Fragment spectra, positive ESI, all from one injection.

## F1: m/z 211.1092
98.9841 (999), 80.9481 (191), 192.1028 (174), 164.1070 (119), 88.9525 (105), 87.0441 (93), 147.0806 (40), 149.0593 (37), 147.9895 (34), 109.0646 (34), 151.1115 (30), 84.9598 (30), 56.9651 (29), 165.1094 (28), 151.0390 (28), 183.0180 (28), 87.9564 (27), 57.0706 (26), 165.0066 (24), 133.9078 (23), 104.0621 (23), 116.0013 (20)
C8H20O4P+; most likely C8H19O4P as [M+H]+. No structure assigned. Likely class: Organic phosphoric acids and derivatives. Confidence 0.97. It comes off at 198 s.
Fragment ions: 98.9841: H4O4P+ (C8H16 lost)
Structure candidates for C8H19O4P [M+H]+, most likely first: Di-n-butyl phosphate, CCCCOP(=O)(O)OCCCC: 26%; something else: 74%

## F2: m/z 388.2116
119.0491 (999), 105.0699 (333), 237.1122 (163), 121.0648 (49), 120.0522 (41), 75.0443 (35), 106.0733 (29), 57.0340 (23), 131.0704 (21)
Ion formula probably C22H30NO5+. Confidence 0.83. It comes off at 349 s.
Fragment ions: 237.1122: C13H17O4+ (C9H13NO lost); 121.0648: C8H9O+; 119.0491: C8H7O+; 105.0699: C8H9+

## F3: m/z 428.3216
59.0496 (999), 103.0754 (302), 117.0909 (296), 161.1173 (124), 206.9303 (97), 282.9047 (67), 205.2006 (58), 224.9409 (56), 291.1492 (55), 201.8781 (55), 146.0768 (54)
C20H46NO8+; most likely C20H42O8 as [M+NH4]+. No structure assigned. Likely class: Organooxygen compounds. Confidence 0.94. It comes off at 236 s.
Fragment ions: 161.1173: C8H17O3+; 117.0909: C6H13O2+; 103.0754: C5H11O2+; 59.0496: C3H7O+
Structure candidates for C20H42O8 [M+NH4]+, most likely first: CC(O)COC(C)COC(C)COC(C)COC(C)COC(C)COCCO (in silico): 13%; CC(CO)OCC(C)OCC(C)OCC(C)OCC(C)OCC(C)OCCO (in silico): 4%; something else: 83%

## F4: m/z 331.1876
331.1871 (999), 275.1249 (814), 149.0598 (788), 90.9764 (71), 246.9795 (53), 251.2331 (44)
Composition C18H28NaO4+; not identified further. Confidence 0.95. It comes off at 404 s.
Fragment ions: 331.1871: precursor; 275.1249: C14H20NaO4+ (C4H8 lost); 149.0598: C9H9O2+ (C9H19NaO2 lost)

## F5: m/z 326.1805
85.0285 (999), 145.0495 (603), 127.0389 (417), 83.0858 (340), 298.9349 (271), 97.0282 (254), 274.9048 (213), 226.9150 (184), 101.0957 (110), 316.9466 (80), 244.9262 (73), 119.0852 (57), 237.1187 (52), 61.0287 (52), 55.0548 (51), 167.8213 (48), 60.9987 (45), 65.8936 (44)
C13H28NO8+; most likely C13H24O8 as [M+NH4]+. No structure assigned. Likely class: Fatty Acyls. Confidence 0.93. It comes off at 155 s.
Fragment ions: 145.0495: C6H9O4+ (C7H19NO4 lost); 127.0389: C6H7O3+ (C7H21NO5 lost); 119.0852: C9H11+; 101.0957: C6H13O+; 97.0282: C5H5O2+; 85.0285: C4H5O2+; 83.0858: C6H11+; 61.0287: C2H5O2+; 55.0548: C4H7+

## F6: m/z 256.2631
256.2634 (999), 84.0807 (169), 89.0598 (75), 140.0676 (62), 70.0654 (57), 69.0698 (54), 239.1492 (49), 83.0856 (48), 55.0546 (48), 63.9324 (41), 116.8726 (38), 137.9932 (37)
Composition C16H34NO+; not identified further. Confidence 0.93. It comes off at 511 s.
Fragment ions: 256.2634: precursor; 84.0807: C5H10N+ (C11H24O lost); 83.0856: C6H11+ (C10H23NO lost); 70.0654: C4H8N+ (C12H26O lost); 69.0698: C5H9+ (C11H25NO lost); 55.0546: C4H7+

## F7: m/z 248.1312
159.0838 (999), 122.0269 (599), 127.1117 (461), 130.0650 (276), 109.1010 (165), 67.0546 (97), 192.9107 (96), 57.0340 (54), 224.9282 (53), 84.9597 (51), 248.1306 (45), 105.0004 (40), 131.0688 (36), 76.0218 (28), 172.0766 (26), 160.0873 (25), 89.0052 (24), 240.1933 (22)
C11H22NO3S+; most likely C11H21NO3S as [M+H]+. No structure assigned. Likely class: Carboxylic acids and derivatives. Confidence 0.98. It comes off at 183 s.
Fragment ions: 248.1306: precursor; 159.0838: C8H15OS+ (C3H7NO2 lost); 130.0650: C9H8N+ (C2H14O3S lost); 127.1117: C8H15O+ (C3H7NO2S lost); 122.0269: C3H8NO2S+ (C8H14O lost); 109.1010: C8H13+ (C3H9NO3S lost); 67.0546: C5H7+ (C6H15NO3S lost); 57.0340: C3H5O+ (C8H17NO2S lost)
Structure candidates for C11H21NO3S [M+H]+, most likely first: CCCCCC(=O)CCSCC(N)C(=O)O (in silico): 10%; something else: 90%
